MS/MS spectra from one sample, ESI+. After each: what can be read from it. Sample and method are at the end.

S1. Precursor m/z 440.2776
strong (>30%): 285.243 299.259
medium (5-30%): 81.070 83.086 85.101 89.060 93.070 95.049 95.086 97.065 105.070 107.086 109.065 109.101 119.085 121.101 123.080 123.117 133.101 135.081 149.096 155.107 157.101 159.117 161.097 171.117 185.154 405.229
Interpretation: Level 3: LPE 15:0 | C20H42NO7P | [M+H]+. Retention time: 9.5 min.
Peak assignments: 81.070 C6H9+; 83.086 C6H11+; 85.101 C6H13+; 89.060 C4H9O2+; 93.070 C7H9+; 95.049 C6H7O+; 95.086 C7H11+; 97.065 C6H9O+; 105.070 C8H9+; 107.086 C8H11+; 109.065 C7H9O+; 109.101 C8H13+; 119.085 C9H11+; 121.101 C9H13+; 123.080 C8H11O+; 123.117 C9H15+; 135.081 C9H11O+; 149.096 C10H13O+; 155.107 C9H15O2+; 157.101 C12H13+; 159.117 C12H15+; 161.097 C11H13O+; 171.117 C13H15+; 185.154 C11H21O2+; 285.243 C17H33O3+; 299.259 C18H35O3+

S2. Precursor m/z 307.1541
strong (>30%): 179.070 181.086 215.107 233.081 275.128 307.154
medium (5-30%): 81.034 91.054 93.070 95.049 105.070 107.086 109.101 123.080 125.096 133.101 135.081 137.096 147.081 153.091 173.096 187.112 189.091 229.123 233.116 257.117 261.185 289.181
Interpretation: C17H23O5+; most likely C17H22O5 as [M+H]+. No structure assigned. Confidence 0.92. Retention time: 9.2 min.
Peak assignments: 81.034 C5H5O+; 91.054 C7H7+; 93.070 C7H9+; 95.049 C6H7O+; 105.070 C8H9+; 107.086 C8H11+; 109.101 C8H13+; 123.080 C8H11O+; 125.096 C8H13O+; 135.081 C9H11O+; 137.096 C9H13O+; 147.081 C10H11O+; 153.091 C9H13O2+; 173.096 C12H13O+; 179.070 C10H11O3+; 181.086 C10H13O3+; 187.112 C13H15O+; 189.091 C12H13O2+; 215.107 C14H15O2+; 229.123 C15H17O2+; 233.081 C13H13O4+; 257.117 C16H17O3+; 275.128 C16H19O4+; 307.154 C17H23O5+ precursor

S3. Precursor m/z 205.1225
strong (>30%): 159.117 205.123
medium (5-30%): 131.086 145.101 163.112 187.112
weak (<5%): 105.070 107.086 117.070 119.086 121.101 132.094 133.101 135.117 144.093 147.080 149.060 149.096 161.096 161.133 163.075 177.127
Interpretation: The ion is C13H17O2+. Confidence 1.00. Retention time: 9.4 min.
Peak assignments: 105.070 C8H9+; 107.086 C8H11+; 117.070 C9H9+; 119.086 C9H11+; 121.101 C9H13+; 131.086 C10H11+; 135.117 C10H15+; 147.080 C10H11O+; 149.060 C9H9O2+; 149.096 C10H13O+; 159.117 C12H15+; 161.096 C11H13O+; 161.133 C12H17+; 163.075 C10H11O2+; 163.112 C11H15O+; 177.127 C12H17O+; 187.112 C13H15O+; 205.123 C13H17O2+ precursor

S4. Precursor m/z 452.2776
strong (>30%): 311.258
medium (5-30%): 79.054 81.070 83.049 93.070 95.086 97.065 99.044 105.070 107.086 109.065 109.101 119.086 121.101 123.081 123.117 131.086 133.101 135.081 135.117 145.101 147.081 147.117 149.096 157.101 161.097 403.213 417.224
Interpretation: LPE 16:1, C21H42NO7P, [M+H]+; lysophosphatidylethanolamine by its class-specific fragments. The chain is known only by its carbons and double bonds. Retention time: 9.7 min.
Peak assignments: 79.054 C6H7+; 81.070 C6H9+; 83.049 C5H7O+; 93.070 C7H9+; 95.086 C7H11+; 97.065 C6H9O+; 99.044 C5H7O2+; 105.070 C8H9+; 107.086 C8H11+; 109.065 C7H9O+; 109.101 C8H13+; 119.086 C9H11+; 121.101 C9H13+; 123.081 C8H11O+; 123.117 C9H15+; 131.086 C10H11+; 135.081 C9H11O+; 135.117 C10H15+; 147.081 C10H11O+; 147.117 C11H15+; 149.096 C10H13O+; 157.101 C12H13+; 161.097 C11H13O+; 311.258 C19H35O3+

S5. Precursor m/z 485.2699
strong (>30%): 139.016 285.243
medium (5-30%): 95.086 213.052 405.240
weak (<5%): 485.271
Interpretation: Unknown. Retention time: 9.5 min.

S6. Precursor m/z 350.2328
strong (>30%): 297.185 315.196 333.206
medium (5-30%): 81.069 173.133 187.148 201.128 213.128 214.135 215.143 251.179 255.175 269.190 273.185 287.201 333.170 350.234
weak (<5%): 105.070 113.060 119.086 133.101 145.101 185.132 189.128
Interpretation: C20H32NO4+; most likely C20H28O4 as [M+NH4]+. No structure assigned. Confidence 0.99. Retention time: 9.4 min.
Peak assignments: 81.069 C6H9+; 105.070 C8H9+; 113.060 C6H9O2+; 119.086 C9H11+; 173.133 C13H17+; 185.132 C14H17+; 187.148 C14H19+; 189.128 C13H17O+; 201.128 C14H17O+; 215.143 C15H19O+; 251.179 C19H23+; 255.175 C18H23O+; 269.190 C19H25O+; 273.185 C18H25O2+; 287.201 C19H27O2+; 297.185 C20H25O2+; 315.196 C20H27O3+; 333.206 C20H29O4+; 350.234 C20H32NO4+ precursor

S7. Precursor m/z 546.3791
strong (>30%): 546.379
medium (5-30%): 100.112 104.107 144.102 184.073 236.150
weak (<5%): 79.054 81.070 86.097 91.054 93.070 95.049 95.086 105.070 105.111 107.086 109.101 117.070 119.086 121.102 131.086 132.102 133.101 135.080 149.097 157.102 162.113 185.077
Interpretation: Level 3: LDGTS 22:6 | C32H51NO6 | [M+H]+. Retention time: 9.8 min.
Peak assignments: 79.054 C6H7+; 81.070 C6H9+; 91.054 C7H7+; 93.070 C7H9+; 95.049 C6H7O+; 95.086 C7H11+; 100.112 C6H14N+; 105.070 C8H9+; 107.086 C8H11+; 109.101 C8H13+; 117.070 C9H9+; 119.086 C9H11+; 121.102 C9H13+; 131.086 C10H11+; 132.102 C6H14NO2+; 135.080 C9H11O+; 144.102 C7H14NO2+; 149.097 C10H13O+; 157.102 C12H13+; 162.113 C7H16NO3+; 236.150 C10H22NO5+; 546.379 C32H52NO6+ precursor

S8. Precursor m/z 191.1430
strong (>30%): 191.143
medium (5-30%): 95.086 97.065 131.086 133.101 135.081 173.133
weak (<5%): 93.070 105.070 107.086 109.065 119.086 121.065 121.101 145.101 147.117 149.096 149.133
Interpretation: The ion is C13H19O+. Confidence 1.00. Retention time: 9.3 min.
Peak assignments: 93.070 C7H9+; 95.086 C7H11+; 97.065 C6H9O+; 105.070 C8H9+; 107.086 C8H11+; 109.065 C7H9O+; 119.086 C9H11+; 121.065 C8H9O+; 121.101 C9H13+; 131.086 C10H11+; 135.081 C9H11O+; 147.117 C11H15+; 149.096 C10H13O+; 149.133 C11H17+; 173.133 C13H17+; 191.143 C13H19O+ precursor

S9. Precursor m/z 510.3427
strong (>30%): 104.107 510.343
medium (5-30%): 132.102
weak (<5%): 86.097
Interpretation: The ion is C28H48NO7+. Confidence 0.91. Retention time: 9.4 min.
Peak assignments: 86.097 C5H12N+; 104.107 C5H14NO+; 132.102 C6H14NO2+; 510.343 C28H48NO7+ precursor

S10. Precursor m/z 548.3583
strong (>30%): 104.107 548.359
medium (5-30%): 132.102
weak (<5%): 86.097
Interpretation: Formula only (level 4): ion C31H50NO7+; adduct uncertain. Retention time: 9.6 min.
Peak assignments: 86.097 C5H12N+; 104.107 C5H14NO+; 132.102 C6H14NO2+; 548.359 C31H50NO7+ precursor

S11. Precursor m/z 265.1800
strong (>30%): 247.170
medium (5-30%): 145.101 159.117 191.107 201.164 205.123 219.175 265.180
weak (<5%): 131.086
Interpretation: The ion is C16H25O3+. Confidence 1.00. Retention time: 9.4 min.
Peak assignments: 131.086 C10H11+; 159.117 C12H15+; 191.107 C12H15O2+; 201.164 C15H21+; 205.123 C13H17O2+; 219.175 C15H23O+; 247.170 C16H23O2+; 265.180 C16H25O3+ precursor

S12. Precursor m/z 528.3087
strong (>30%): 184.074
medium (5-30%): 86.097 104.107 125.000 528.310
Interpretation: [M+H]+ of LPC 19:5, C27H46NO7P (rule-based lipid annotation). Double-bond position and branching are not determined. Retention time: 9.3 min.
Peak assignments: 86.097 C5H12N+; 104.107 C5H14NO+; 125.000 C2H6O4P+; 184.074 C5H15NO4P+; 528.310 C27H47NO7P+ precursor

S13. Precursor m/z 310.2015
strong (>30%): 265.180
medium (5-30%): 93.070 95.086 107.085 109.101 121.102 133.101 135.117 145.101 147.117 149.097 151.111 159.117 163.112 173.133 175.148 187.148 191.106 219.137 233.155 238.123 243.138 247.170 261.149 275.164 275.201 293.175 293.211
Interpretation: The ion is C17H28NO4+. Confidence 0.99. Retention time: 9.4 min.
Peak assignments: 93.070 C7H9+; 95.086 C7H11+; 107.085 C8H11+; 109.101 C8H13+; 121.102 C9H13+; 135.117 C10H15+; 147.117 C11H15+; 149.097 C10H13O+; 151.111 C10H15O+; 159.117 C12H15+; 163.112 C11H15O+; 173.133 C13H17+; 175.148 C13H19+; 187.148 C14H19+; 191.106 C12H15O2+; 219.137 C14H19O2+; 233.155 C15H21O2+; 243.138 C16H19O2+; 247.170 C16H23O2+; 261.149 C16H21O3+; 265.180 C16H25O3+; 275.164 C17H23O3+; 293.175 C17H25O4+

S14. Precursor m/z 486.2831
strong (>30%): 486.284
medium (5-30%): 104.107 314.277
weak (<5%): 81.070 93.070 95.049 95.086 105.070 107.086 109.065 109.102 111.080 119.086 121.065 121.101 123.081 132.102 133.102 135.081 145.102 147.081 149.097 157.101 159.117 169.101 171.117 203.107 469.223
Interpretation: The ion is C26H41NNaO6+. Another ion of the same compound would help confirm this. Confidence 0.96. Retention time: 9.2 min.
Peak assignments: 81.070 C6H9+; 93.070 C7H9+; 95.049 C6H7O+; 95.086 C7H11+; 104.107 C5H14NO+; 105.070 C8H9+; 107.086 C8H11+; 109.065 C7H9O+; 109.102 C8H13+; 111.080 C7H11O+; 119.086 C9H11+; 121.065 C8H9O+; 121.101 C9H13+; 123.081 C8H11O+; 132.102 C6H14NO2+; 135.081 C9H11O+; 147.081 C10H11O+; 149.097 C10H13O+; 157.101 C12H13+; 159.117 C12H15+; 169.101 C13H13+; 171.117 C13H15+; 203.107 C13H15O2+; 486.284 C26H41NNaO6+ precursor

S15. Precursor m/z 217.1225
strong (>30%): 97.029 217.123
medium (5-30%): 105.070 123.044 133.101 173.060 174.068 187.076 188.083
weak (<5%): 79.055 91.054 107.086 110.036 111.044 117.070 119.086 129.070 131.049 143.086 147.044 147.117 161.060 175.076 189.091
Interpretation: The ion is C14H17O2+. Confidence 1.00. Retention time: 9.6 min.
Peak assignments: 79.055 C6H7+; 91.054 C7H7+; 97.029 C5H5O2+; 105.070 C8H9+; 107.086 C8H11+; 111.044 C6H7O2+; 117.070 C9H9+; 119.086 C9H11+; 123.044 C7H7O2+; 129.070 C10H9+; 131.049 C9H7O+; 143.086 C11H11+; 147.044 C9H7O2+; 147.117 C11H15+; 161.060 C10H9O2+; 173.060 C11H9O2+; 174.068 C11H10O2+•; 175.076 C11H11O2+; 187.076 C12H11O2+; 188.083 C12H12O2+•; 189.091 C12H13O2+; 217.123 C14H17O2+ precursor

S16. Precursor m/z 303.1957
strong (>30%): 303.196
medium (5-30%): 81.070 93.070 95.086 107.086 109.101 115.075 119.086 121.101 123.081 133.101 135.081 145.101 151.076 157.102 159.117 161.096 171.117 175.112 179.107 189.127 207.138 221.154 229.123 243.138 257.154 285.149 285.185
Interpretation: The ion is C19H27O3+. Confidence 1.00. Retention time: 9.5 min.
Peak assignments: 81.070 C6H9+; 93.070 C7H9+; 95.086 C7H11+; 107.086 C8H11+; 109.101 C8H13+; 115.075 C6H11O2+; 119.086 C9H11+; 121.101 C9H13+; 123.081 C8H11O+; 135.081 C9H11O+; 151.076 C9H11O2+; 157.102 C12H13+; 159.117 C12H15+; 161.096 C11H13O+; 171.117 C13H15+; 175.112 C12H15O+; 179.107 C11H15O2+; 189.127 C13H17O+; 207.138 C13H19O2+; 221.154 C14H21O2+; 229.123 C15H17O2+; 243.138 C16H19O2+; 257.154 C17H21O2+; 285.185 C19H25O2+; 303.196 C19H27O3+ precursor

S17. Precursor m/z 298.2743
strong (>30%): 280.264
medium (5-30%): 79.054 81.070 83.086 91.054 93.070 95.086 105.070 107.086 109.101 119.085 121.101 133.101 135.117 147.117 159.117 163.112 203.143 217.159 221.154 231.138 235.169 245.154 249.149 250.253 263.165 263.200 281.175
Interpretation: The ion is C18H36NO2+. Confidence 0.96. Retention time: 9.3 min.
Peak assignments: 79.054 C6H7+; 81.070 C6H9+; 83.086 C6H11+; 91.054 C7H7+; 93.070 C7H9+; 95.086 C7H11+; 105.070 C8H9+; 107.086 C8H11+; 109.101 C8H13+; 119.085 C9H11+; 121.101 C9H13+; 135.117 C10H15+; 147.117 C11H15+; 159.117 C12H15+; 163.112 C11H15O+; 250.253 C17H32N+; 280.264 C18H34NO+

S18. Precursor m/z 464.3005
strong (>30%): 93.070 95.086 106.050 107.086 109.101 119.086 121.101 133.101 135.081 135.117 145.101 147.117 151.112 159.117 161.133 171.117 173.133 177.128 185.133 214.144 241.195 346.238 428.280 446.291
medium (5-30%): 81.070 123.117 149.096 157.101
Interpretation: The ion is C26H42NO6+. Confidence 1.00. Retention time: 9.2 min.
Peak assignments: 81.070 C6H9+; 93.070 C7H9+; 95.086 C7H11+; 106.050 C3H8NO3+; 107.086 C8H11+; 109.101 C8H13+; 119.086 C9H11+; 121.101 C9H13+; 123.117 C9H15+; 135.081 C9H11O+; 135.117 C10H15+; 147.117 C11H15+; 149.096 C10H13O+; 151.112 C10H15O+; 157.101 C12H13+; 159.117 C12H15+; 161.133 C12H17+; 171.117 C13H15+; 173.133 C13H17+; 177.128 C12H17O+; 185.133 C14H17+; 214.144 C11H20NO3+; 241.195 C18H25+; 346.238 C21H32NO3+; 428.280 C26H38NO4+; 446.291 C26H40NO5+

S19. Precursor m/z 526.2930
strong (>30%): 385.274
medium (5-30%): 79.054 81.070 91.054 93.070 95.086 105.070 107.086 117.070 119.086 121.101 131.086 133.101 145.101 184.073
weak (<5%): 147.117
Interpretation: The ion is C27H45NO7P+. Confidence 1.00. Retention time: 9.8 min.
Peak assignments: 79.054 C6H7+; 81.070 C6H9+; 91.054 C7H7+; 93.070 C7H9+; 95.086 C7H11+; 105.070 C8H9+; 107.086 C8H11+; 117.070 C9H9+; 119.086 C9H11+; 121.101 C9H13+; 131.086 C10H11+; 147.117 C11H15+; 184.073 C5H15NO4P+; 385.274 C25H37O3+

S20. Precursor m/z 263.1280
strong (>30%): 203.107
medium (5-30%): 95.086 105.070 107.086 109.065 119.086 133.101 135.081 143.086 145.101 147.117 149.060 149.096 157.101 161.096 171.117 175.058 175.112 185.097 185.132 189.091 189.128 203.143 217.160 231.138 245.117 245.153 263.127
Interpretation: The ion is C15H19O4+. Confidence 1.00. Retention time: 9.5 min.
Peak assignments: 95.086 C7H11+; 105.070 C8H9+; 107.086 C8H11+; 109.065 C7H9O+; 119.086 C9H11+; 135.081 C9H11O+; 143.086 C11H11+; 147.117 C11H15+; 149.060 C9H9O2+; 149.096 C10H13O+; 157.101 C12H13+; 161.096 C11H13O+; 171.117 C13H15+; 175.112 C12H15O+; 185.097 C13H13O+; 185.132 C14H17+; 189.091 C12H13O2+; 189.128 C13H17O+; 203.107 C13H15O2+; 245.117 C15H17O3+; 263.127 C15H19O4+ precursor

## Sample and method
Source given for the study: Ocean Environmental Samples
MS platform: Q Exactive
Method: Q Exactive
Setting: ocean, CCE P2107 cruise
Data set: 220420 CCEP2107JA EnvMetabOrbi
